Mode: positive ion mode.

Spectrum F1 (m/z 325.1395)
major, over 25%: 307.129 [C15H19N2O5+ loss of H2O] / 325.139 [C15H21N2O6+ precursor]
minor, up to 25%: 122.060 [C7H8NO+] / 124.043 / 124.076 [C7H10NO+] / 134.027 / 136.076 [C8H10NO+ loss of C7H11NO5] / 140.071 [C7H10NO2+ loss of C8H11NO4] / 161.097 [C11H13O+ loss of C4H8N2O5] / 164.071 [C9H10NO2+ loss of C6H11NO4] / 166.051 / 190.086 [C11H12NO2+ loss of C4H9NO4] / 195.080 [C14H11O+ loss of CH10N2O5] / 209.117 [C12H17O3+ loss of C3H4N2O3] / 216.102 [C13H14NO2+ loss of C2H7NO4] / 218.082 [C12H12NO3+ loss of C3H9NO3] / 218.118 [C13H16NO2+ loss of C2H5NO4] / 220.096 [C12H14NO3+ loss of C3H7NO3] / 221.092 [C11H13N2O3+ loss of C4H8O3] / 234.113 [C13H16NO3+ loss of C2H5NO3] / 237.113 [C13H17O4+ loss of C2H4N2O2] / 244.097 [C14H14NO3+ loss of CH7NO3] / 246.113 [C14H16NO3+ loss of CH5NO3] / 261.121 / 262.108 [C14H16NO4+ loss of CH5NO2] / 263.139 [C14H19N2O3+ loss of CH2O3] / 265.120 / 275.103 [C14H15N2O4+ loss of CH6O2] / 279.134 [C14H19N2O4+ loss of CH2O2] / 280.119 [C14H18NO5+ loss of CH3NO] / 289.116 / 290.103 [C15H16NO5+ loss of H2O + NH3] / 293.114 [C14H17N2O5+ loss of CH4O] / 307.092 / 307.164 / 308.109
Composition C15H21N2O6+; not identified further. Observed at 2.5 min.

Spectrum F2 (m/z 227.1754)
major, over 25%: 100.112 [C6H14N+ loss of C6H9NO2] / 209.165 [C12H21N2O+ loss of H2O] / 227.176 [C12H23N2O2+ precursor]
minor, up to 25%: 83.086 [C6H11+ loss of C6H12N2O2] / 166.050
Composition C12H23N2O2+; not identified further. Observed at 2.7 min.

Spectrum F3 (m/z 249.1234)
major, over 25%: 231.113 [C13H15N2O2+ loss of H2O] / 249.124 [C13H17N2O3+ precursor]
minor, up to 25%: 83.049 [C5H7O+ loss of C8H10N2O2] / 85.028 / 111.044 [C6H7O2+ loss of C7H10N2O] / 129.055 [C6H9O3+ loss of C7H8N2] / 171.066 / 188.094 / 203.119 / 216.090 / 217.098
Composition C13H17N2O3+; not identified further. Observed at 2.8 min.

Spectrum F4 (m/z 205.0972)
major, over 25%: 146.060 [C9H8NO+ loss of C2H5NO] / 188.071 [C11H10NO2+ loss of NH3]
minor, up to 25%: 118.065 [C8H8N+ loss of C3H5NO2] / 132.081 [C9H10N+ loss of C2H3NO2] / 144.081 [C10H10N+ loss of CH3NO2] / 159.092 [C10H11N2+ loss of CH2O2] / 170.060 [C11H8NO+ loss of H2O + NH3] / 205.098 [C11H13N2O2+ precursor]
[M+H]+ of Tryptophan (C11H12N2O2); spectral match. NC(Cc1c[nH]c2ccccc12)C(=O)O Ambiguous: O=C(O)CNCc1c[nH]c2ccccc12 fits too. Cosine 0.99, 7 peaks. Observed at 2.5 min.

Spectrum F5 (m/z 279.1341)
major, over 25%: 149.023 [C8H5O3+ loss of C6H14N2O] / 233.129 [C13H17N2O2+ loss of CH2O2] / 279.135 [C14H19N2O4+ precursor]
minor, up to 25%: 81.034 [C5H5O+ loss of C9H14N2O3] / 95.049 [C6H7O+ loss of C8H12N2O3] / 119.086 [C9H11+ loss of C5H8N2O4] / 124.076 [C7H10NO+ loss of C7H9NO3] / 135.081 [C9H11O+ loss of C5H8N2O3] / 145.101 [C11H13+ loss of C3H6N2O4] / 147.092 [C9H11N2+ loss of C5H8O4] / 159.080 [C11H11O+ loss of C3H8N2O3] / 163.087 [C9H11N2O+ loss of C5H8O3] / 173.096 [C12H13O+ loss of C2H6N2O3] / 181.098 / 188.107 [C12H14NO+ loss of C2H5NO3] / 190.086 [C11H12NO2+ loss of C3H7NO2] / 190.122 [C12H16NO+ loss of C2H3NO3] / 202.108 [C9H16NO4+ loss of C5H3N] / 203.117 [C12H15N2O+ loss of C2H4O3] / 216.067 / 216.103 [C13H14NO2+ loss of CH5NO2] / 217.134 [C13H17N2O+ loss of CH2O3] / 218.082 [C12H12NO3+ loss of C2H7NO] / 219.114 [C12H15N2O2+ loss of C2H4O2] / 226.116 / 229.097 [C13H13N2O2+ loss of CH6O2] / 233.094 / 234.112 [C13H16NO3+ loss of CH3NO] / 235.144 [C13H19N2O2+ loss of CO2] / 243.114 / 244.099 / 244.126 / 247.108 [C13H15N2O3+ loss of CH4O] / 261.087 / 261.124 [C14H17N2O3+ loss of H2O] / 262.108 [C14H16NO4+ loss of NH3]
Composition C14H19N2O4+; not identified further. Observed at 2.5 min.

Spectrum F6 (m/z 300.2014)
major, over 25%: 89.060 [C4H9O2+ (piece *CCOCCO)] / 133.086 [C6H13O3+ (piece *CCOCCOCCO)] / 283.176 [C12H27O7+ loss of NH3]
minor, up to 25%: 87.044 / 105.070 / 116.071 / 133.065 / 152.071 / 159.082 / 163.075 / 177.112 / 192.102 / 195.123 / 208.097 / 219.066 / 236.091 / 238.108 / 239.149 [C10H23O6+ (piece *OCCOCCOCCOCCOCCO)] / 240.124 / 240.160 / 254.102 / 255.133 / 264.085 / 265.111 / 282.097 / 282.135 / 283.131
C12H26O7, seen as [M+NH4]+; assigned to Hexaethylene glycol, OCCOCCOCCOCCOCCOCCO. Observed at 2.4 min.
Ranked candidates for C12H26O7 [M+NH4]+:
Hexaethylene glycol, OCCOCCOCCOCCOCCOCCO, p=0.93
other, p=0.07

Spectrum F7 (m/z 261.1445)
major, over 25%: 84.045 [C4H6NO+ loss of C7H15NO4] / 86.097 [C5H12N+ loss of C6H9NO5] / 132.102 [C6H14NO2+ loss of C5H7NO3]
minor, up to 25%: 86.060 [C4H8NO+ loss of C7H13NO4] / 130.050 [C5H8NO3+ loss of C6H13NO2] / 142.050 [C6H8NO3+ loss of C5H13NO2] / 169.086 [C9H13O3+ loss of C2H8N2O2] / 198.113 [C10H16NO3+ loss of CH5NO2] / 244.118 [C11H18NO5+ loss of NH3] / 261.145 [C11H21N2O5+ precursor]
Level 2: gamma-Glutamylleucine | C11H20N2O5 | [M+H]+ | CC(C)CC(N=C(O)CCC(N)C(=O)O)C(=O)O No standard was run, so an isomer is possible. Observed at 2.6 min.

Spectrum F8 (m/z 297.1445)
major, over 25%: 279.134 [C14H19N2O4+ loss of H2O] / 297.145 [C14H21N2O5+ precursor]
minor, up to 25%: 81.070 [C6H9+] / 95.049 [C6H7O+] / 110.060 [C6H8NO+ loss of C8H13NO4] / 119.086 [C9H11+ loss of C5H10N2O5] / 124.076 [C7H10NO+ loss of C7H11NO4] / 136.076 [C8H10NO+ loss of C6H11NO4] / 150.091 [C9H12NO+ loss of C5H9NO4] / 161.096 [C11H13O+ loss of C3H8N2O4] / 163.076 [C10H11O2+ loss of C4H10N2O3] / 188.107 [C12H14NO+ loss of C2H7NO4] / 190.086 [C11H12NO2+ loss of C3H9NO3] / 190.122 [C12H16NO+ loss of C2H5NO4] / 191.107 [C12H15O2+ loss of C2H6N2O3] / 192.102 [C11H14NO2+ loss of C3H7NO3] / 206.081 [C11H12NO3+ loss of C3H9NO2] / 207.114 [C11H15N2O2+ loss of C3H6O3] / 208.097 [C11H14NO3+ loss of C3H7NO2] / 218.118 [C13H16NO2+ loss of CH5NO3] / 233.131 / 234.077 [C12H12NO4+ loss of C2H9NO] / 234.113 [C13H16NO3+ loss of CH5NO2] / 235.110 / 237.124 [C12H17N2O3+ loss of C2H4O2] / 251.102 [C12H15N2O4+ loss of C2H6O] / 251.139 [C13H19N2O3+ loss of CH2O2] / 252.085 / 252.120 / 261.086 / 261.126 / 262.107 [C14H16NO4+ loss of H2O + NH3] / 265.118 [C13H17N2O4+ loss of CH4O] / 279.098 / 280.082 / 280.120
Composition C14H21N2O5+; not identified further. Observed at 2.4 min.

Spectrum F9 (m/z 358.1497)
major, over 25%: 231.101 / 259.097 [C15H15O4+ loss of CH9NO4] / 277.071 [C14H13O6+ loss of C2H11NO2] / 277.107 [C15H17O5+ loss of CH7NO3] / 287.092 [C16H15O5+ loss of H9NO3] / 295.121 / 305.102 [C16H17O6+ loss of 2 H2O + NH3] / 323.076 / 323.114 [C16H19O7+ loss of H2O + NH3] / 340.099 / 341.088 / 341.126
minor, up to 25%: 159.081 [C11H11O+ loss of C5H13NO7] / 163.075 [C10H11O2+ loss of C6H13NO6] / 189.091 [C12H13O2+ loss of C4H11NO6] / 199.075 [C13H11O2+ loss of C3H13NO6] / 203.070 / 203.106 [C13H15O2+ loss of C3H9NO6] / 205.086 [C12H13O3+ loss of C4H11NO5] / 215.107 [C14H15O2+ loss of C2H9NO6] / 217.086 [C13H13O3+ loss of C3H11NO5] / 231.066 [C13H11O4+ loss of C3H13NO4] / 235.096 [C13H15O4+ loss of C3H9NO4] / 249.075 [C13H13O5+ loss of C3H11NO3] / 249.112 [C14H17O4+ loss of C2H7NO4] / 261.112 [C15H17O4+ loss of CH7NO4] / 277.144 / 294.098 [C14H16NO6+ loss of C2H8O2] / 295.083 / 305.066 / 305.138 / 313.137 / 322.093 / 322.130 / 323.150 / 340.137
Ion C16H24NO8+, likely [M+NH4]+ of C16H20O8; structure open. Observed at 2.7 min.

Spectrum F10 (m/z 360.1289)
major, over 25%: 86.097 / 233.082 [C13H13O4+ loss of C2H9NO5] / 251.092 [C13H15O5+ loss of C2H7NO4] / 261.075 [C14H13O5+ loss of CH9NO4] / 261.112 / 279.086 [C14H15O6+ loss of CH7NO3] / 279.122 / 289.107 / 297.097 [C14H17O7+ loss of CH5NO2] / 307.081 [C15H15O7+ loss of 2 H2O + NH3] / 307.118 / 325.092 [C15H17O8+ loss of H2O + NH3] / 325.128 / 343.100
minor, up to 25%: 147.081 [C10H11O+] / 163.075 [C10H11O2+ loss of C5H11NO7] / 173.096 [C12H13O+ loss of C3H9NO8] / 177.055 [C10H9O3+ loss of C5H13NO6] / 177.091 [C11H13O2+ loss of C4H9NO7] / 189.091 [C12H13O2+ loss of C3H9NO7] / 191.071 [C11H11O3+ loss of C4H11NO6] / 191.107 [C12H15O2+ loss of C3H7NO7] / 199.181 / 201.091 [C13H13O2+ loss of C2H9NO7] / 205.086 [C12H13O3+ loss of C3H9NO6] / 215.106 [C14H15O2+ loss of CH7NO7] / 217.086 [C13H13O3+ loss of C2H9NO6] / 219.065 [C12H11O4+ loss of C3H11NO5] / 219.101 [C13H15O3+ loss of C2H7NO6] / 233.117 [C14H17O3+ loss of CH5NO6] / 235.097 [C13H15O4+ loss of C2H7NO5] / 243.101 / 247.096 [C14H15O4+ loss of CH7NO5] / 289.071 [C15H13O6+ loss of H9NO3] / 297.135 / 343.138
Composition C15H22NO9+; not identified further. Observed at 2.6 min.

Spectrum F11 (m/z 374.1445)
major, over 25%: 86.097 / 199.181 / 247.098 / 275.092 [C15H15O5+ loss of CH9NO4] / 293.102 [C15H17O6+ loss of CH7NO3] / 303.087 [C16H15O6+ loss of H9NO3] / 303.123 / 311.113 [C15H19O7+ loss of CH5NO2] / 321.097 [C16H17O7+ loss of 2 H2O + NH3] / 321.133 / 339.108 [C16H19O8+ loss of H2O + NH3] / 357.119 [C16H21O9+ loss of NH3]
minor, up to 25%: 89.060 [C4H9O2+] / 173.096 [C12H13O+] / 175.075 [C11H11O2+ loss of C5H13NO7] / 185.096 [C13H13O+ loss of C3H11NO8] / 203.107 [C13H15O2+ loss of C3H9NO7] / 205.085 [C12H13O3+ loss of C4H11NO6] / 215.070 [C13H11O3+ loss of C3H13NO6] / 217.086 [C13H13O3+ loss of C3H11NO6] / 219.101 [C13H15O3+ loss of C3H9NO6] / 227.175 / 229.086 [C14H13O3+ loss of C2H11NO6] / 231.101 [C14H15O3+ loss of C2H9NO6] / 233.081 [C13H13O4+ loss of C3H11NO5] / 251.093 / 257.081 [C15H13O4+ loss of CH11NO5] / 261.145 / 265.107 [C14H17O5+ loss of C2H7NO4] / 275.128 / 279.087 [C14H15O6+ loss of C2H9NO3] / 293.138 / 297.096 [C14H17O7+ loss of C2H7NO2] / 321.060 / 339.071 / 339.144
Composition C16H24NO9+; not identified further. Observed at 2.9 min.

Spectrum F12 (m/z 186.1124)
major, over 25%: 111.081 [C7H11O+ loss of C2H5NO2] / 168.102 [C9H14NO2+ loss of H2O] / 186.113 [C9H16NO3+ precursor]
minor, up to 25%: 81.070 / 85.065 [C5H9O+ loss of C4H7NO2] / 88.076 / 93.070 [C7H9+ loss of C2H7NO3] / 95.049 / 95.086 / 98.060 / 107.085 / 109.065 [C7H9O+ loss of C2H7NO2] / 109.101 / 112.076 / 113.060 [C6H9O2+ loss of C3H7NO] / 115.123 / 123.081 [C8H11O+ loss of CH5NO2] / 123.117 / 126.055 [C6H8NO2+ loss of C3H8O] / 126.092 [C7H12NO+ loss of C2H4O2] / 126.128 / 137.060 [C8H9O2+ loss of CH7NO] / 138.055 / 140.071 [C7H10NO2+ loss of C2H6O] / 140.107 / 144.065 / 151.075 [C9H11O2+ loss of H2O + NH3] / 154.086 / 155.070 [C8H11O3+ loss of CH5N] / 168.021 / 168.066 / 169.086 [C9H13O3+ loss of NH3]
Composition C9H16NO3+; not identified further. Observed at 2.4 min.

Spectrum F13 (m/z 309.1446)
major, over 25%: 291.134 [C15H19N2O4+ loss of H2O] / 309.145 [C15H21N2O5+ precursor]
minor, up to 25%: 113.060 [C6H9O2+ loss of C9H12N2O3] / 124.076 [C7H10NO+ loss of C8H11NO4] / 135.047 / 138.091 [C8H12NO+ loss of C7H9NO4] / 151.061 / 159.080 [C11H11O+ loss of C4H10N2O4] / 175.076 [C11H11O2+ loss of C4H10N2O3] / 189.091 [C12H13O2+ loss of C3H8N2O3] / 202.123 [C13H16NO+ loss of C2H5NO4] / 204.102 [C12H14NO2+ loss of C3H7NO3] / 218.081 [C12H12NO3+ loss of C3H9NO2] / 218.118 [C13H16NO2+ loss of C2H5NO3] / 220.098 [C12H14NO3+ loss of C3H7NO2] / 230.119 [C14H16NO2+ loss of CH5NO3] / 245.128 [C14H17N2O2+ loss of CH2O2 + H2O] / 246.077 [C13H12NO4+ loss of C2H9NO] / 246.112 [C14H16NO3+ loss of CH5NO2] / 247.144 [C14H19N2O2+ loss of CH2O3] / 248.128 [C14H18NO3+ loss of CH3NO2] / 249.123 [C13H17N2O3+ loss of C2H4O2] / 259.108 [C14H15N2O3+ loss of CH6O2] / 263.106 / 263.140 [C14H19N2O3+ loss of CH2O2] / 264.088 / 264.122 [C14H18NO4+ loss of CH3NO] / 265.155 [C14H21N2O3+ loss of CO2] / 273.122 / 274.075 / 274.108 [C15H16NO4+ loss of H2O + NH3] / 277.118 [C14H17N2O4+ loss of CH4O] / 291.098 / 291.169 / 292.081 / 292.119
Composition C15H21N2O5+; not identified further. Observed at 2.9 min.

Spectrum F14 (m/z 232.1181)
major, over 25%: 86.060 [C4H8NO+ loss of C6H10O4]
minor, up to 25%: 83.049 / 87.044 / 95.049 [C6H7O+ loss of C4H11NO4] / 95.086 / 101.060 [C5H9O2+ loss of C5H9NO3] / 104.071 / 111.044 [C6H7O2+ loss of C4H11NO3] / 129.055 / 133.101 / 138.055 [C7H8NO2+ loss of C3H10O3] / 139.075 / 140.070 / 141.055 [C7H9O3+ loss of C3H9NO2] / 150.091 [C9H12NO+ loss of CH6O4] / 151.075 / 152.107 / 169.085 / 178.086 [C10H12NO2+ loss of 3 H2O] / 179.107 / 186.113 [C9H16NO3+ loss of CH2O2] / 196.097 [C10H14NO3+ loss of 2 H2O] / 197.081 [C10H13O4+ loss of H2O + NH3] / 197.117 / 200.092 / 214.107 [C10H16NO4+ loss of H2O] / 215.093 / 215.128
Ion C10H18NO5+, likely [M+H]+ of C10H17NO5; structure open. Observed at 2.4 min.

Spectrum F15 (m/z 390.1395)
major, over 25%: 104.107 / 132.102
minor, up to 25%: 84.045 / 86.097 / 102.055 / 130.050 / 173.096 / 178.108 [C7H16NO4+] / 197.129 / 217.086 / 219.102 / 221.081 / 241.083 / 243.134 / 245.081 / 245.118 / 249.076 / 259.093 / 263.092 [C14H15O5+ loss of C2H9NO5] / 265.108 / 273.077 / 273.112 / 281.103 / 291.087 [C15H15O6+ loss of CH9NO4] / 291.123 / 295.082 / 309.098 [C15H17O7+ loss of CH7NO3] / 319.082 / 319.119 / 327.109 / 337.093 / 337.129 / 355.104 [C16H19O9+ loss of H2O + NH3] / 355.140 / 373.110
Composition C16H24NO10+; not identified further. Observed at 2.6 min.

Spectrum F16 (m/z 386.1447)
major, over 25%: 259.097 [C15H15O4+ loss of C2H9NO5] / 287.092 [C16H15O5+ loss of CH9NO4] / 305.102 [C16H17O6+ loss of CH7NO3] / 323.113 [C16H19O7+ loss of CH5NO2] / 333.097 [C17H17O7+ loss of 2 H2O + NH3] / 333.134 / 351.109 [C17H19O8+ loss of H2O + NH3] / 351.145 / 369.118 [C17H21O9+ loss of NH3]
minor, up to 25%: 173.096 [C12H13O+] / 187.112 [C13H15O+ loss of C4H9NO8] / 189.091 [C12H13O2+ loss of C5H11NO7] / 199.076 [C13H11O2+ loss of C4H13NO7] / 201.091 [C13H13O2+ loss of C4H11NO7] / 213.091 [C14H13O2+ loss of C3H11NO7] / 215.107 [C14H15O2+ loss of C3H9NO7] / 217.086 [C13H13O3+ loss of C4H11NO6] / 231.066 / 231.102 [C14H15O3+ loss of C3H9NO6] / 241.086 [C15H13O3+ loss of C2H11NO6] / 243.102 [C15H15O3+ loss of C2H9NO6] / 245.081 [C14H13O4+ loss of C3H11NO5] / 261.113 [C15H17O4+ loss of C2H7NO5] / 263.091 [C14H15O5+ loss of C3H9NO4] / 273.112 [C16H17O4+ loss of CH7NO5] / 277.107 [C15H17O5+ loss of C2H7NO4] / 287.128 / 289.108 / 305.139 / 315.086 [C17H15O6+ loss of H9NO3] / 315.123 / 341.132 / 350.124 [C17H20NO7+ loss of 2 H2O] / 351.070 / 368.132 / 386.140
Composition C17H24NO9+; not identified further. Observed at 2.7 min.

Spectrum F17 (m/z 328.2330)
major, over 25%: 89.060 [C4H9O2+] / 133.086 [C6H13O3+ loss of C8H21NO4] / 283.175 [C12H27O7+ loss of C2H7N]
minor, up to 25%: 83.049 / 86.096 / 87.044 / 103.039 [C4H7O3+] / 116.071 / 177.112 [C8H17O4+ loss of C6H17NO3] / 185.165 / 195.123 [C8H19O5+ loss of C6H15NO2] / 239.149 [C10H23O6+ loss of C4H11NO] / 247.097 / 265.109 / 268.129 / 275.092 / 275.127 / 292.121 / 293.105 / 293.140 / 310.093 / 310.133 / 311.118 / 311.157 / 328.236 [C14H34NO7+ precursor]
Ion C14H34NO7+, likely [M+NH4]+ of C14H30O7; structure open. Observed at 2.8 min.

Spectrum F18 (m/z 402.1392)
major, over 25%: 239.149 / 275.092 [C15H15O5+ loss of C2H9NO5] / 303.087 [C16H15O6+ loss of CH9NO4] / 303.123 / 321.097 [C16H17O7+ loss of CH7NO3] / 321.134 / 331.118 / 339.108 [C16H19O8+ loss of CH5NO2] / 349.092 [C17H17O8+ loss of 2 H2O + NH3] / 349.129 / 367.102 [C17H19O9+ loss of H2O + NH3] / 367.140 / 385.108
minor, up to 25%: 89.060 [C4H9O2+] / 104.107 / 133.086 [C6H13O3+] / 201.090 [C13H13O2+] / 205.086 [C12H13O3+ loss of C5H11NO7] / 213.092 [C14H13O2+ loss of C3H11NO8] / 229.086 [C14H13O3+ loss of C3H11NO7] / 231.102 [C14H15O3+ loss of C3H9NO7] / 233.081 [C13H13O4+ loss of C4H11NO6] / 247.097 [C14H15O4+ loss of C3H9NO6] / 257.080 [C15H13O4+ loss of C2H11NO6] / 257.117 [C16H17O3+ loss of CH7NO7] / 259.096 [C15H15O4+ loss of C2H9NO6] / 261.077 [C14H13O5+ loss of C3H11NO5] / 275.128 [C16H19O4+ loss of CH5NO6] / 277.107 [C15H17O5+ loss of C2H7NO5] / 285.079 / 285.108 / 293.102 [C15H17O6+ loss of C2H7NO4] / 304.140 [C13H22NO7+ loss of C4H2O3] / 307.081 [C15H15O7+ loss of C2H9NO3] / 313.106 / 331.081 [C17H15O7+ loss of H9NO3]
Composition C17H24NO10+; not identified further. Observed at 2.8 min.

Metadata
Source given for the study: Ocean Environmental Samples
Instrument: Q Exactive
Study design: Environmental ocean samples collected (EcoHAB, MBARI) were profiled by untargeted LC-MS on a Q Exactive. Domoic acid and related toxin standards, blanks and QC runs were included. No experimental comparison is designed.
Method: Q Exactive
Data set: 220420 EcoHABMBARI0421 EnvMetabOrbi
